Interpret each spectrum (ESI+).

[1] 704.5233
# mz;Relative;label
70.0655;7.7;C4H8N+
81.0699;15.4;C6H9+
95.0854;26.7;C7H11+
109.1011;19.1;C8H13+
115.0865;62.1;
123.1164;10.7;C9H15+
135.1170;9.3;C10H15+
237.2216;7.1;C16H29O+
563.5030;100.0;C36H67O4+ (C2H8NO4P lost)
704.5219;72.6;C38H75NO8P+ (precursor)
Call: Lipid: PE 33:1 (C38H74NO8P, [M+H]+). It comes off at 1124 s.

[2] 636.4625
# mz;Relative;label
70.0648;14.5;C4H8N+
95.0857;19.4;C7H11+
109.1012;14.9;C8H13+
115.0866;46.2;
123.1167;8.9;C9H15+
334.2376;17.8;C20H32NO3+
352.2486;27.3;
495.4406;100.0;C31H59O4+ (C2H8NO4P lost)
634.5027;20.1;
636.4586;16.4;C33H67NO8P+ (precursor)
Call: Lipid: PE 28:0 (C33H66NO8P, [M+H]+). It comes off at 1196 s.

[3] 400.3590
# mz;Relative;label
83.0854;3.9;
105.0700;100.0;C8H9+
122.0964;20.5;C8H12N+
338.3429;6.2;
400.3582;53.1;C27H46NO+ (precursor)
Call: Ion C27H46NO+, likely [M+H]+ of C27H45NO; structure open. It comes off at 1135 s.

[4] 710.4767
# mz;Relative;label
81.0697;22.6;C6H9+
91.0542;63.0;C7H7+
95.0855;22.6;C7H11+
105.0703;18.0;C8H9+
115.0868;20.9;
121.1013;15.2;C9H13+
131.0855;37.5;C10H11+
237.2221;15.2;
569.4559;100.0;C37H61O4+ (C2H8NO4P lost)
710.4749;59.9;C39H69NO8P+ (precursor)
Call: Fragments are those of a phosphatidylethanolamine. Mass fits PE 34:5, C39H68NO8P, as [M+H]+. It comes off at 1163 s.

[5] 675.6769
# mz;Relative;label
83.0851;11.9;C6H11+
85.1015;10.1;C6H13+
95.0854;15.0;C7H11+
97.1014;10.9;C7H13+
109.1014;9.7;C8H13+
111.1171;7.1;C8H15+
115.0864;21.0;C5H11N2O+
321.3157;6.9;C22H41O+
338.3421;100.0;C22H44NO+
537.4883;34.3;
Call: Ion formula C44H87N2O2+; adduct and structure open. It comes off at 1147 s.

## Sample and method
Organism or sample type: Vibrio
Acquired on: impact II
Sample metadata: extract: Lyophilized; medium: agar; strain: Of-T7-21
Project: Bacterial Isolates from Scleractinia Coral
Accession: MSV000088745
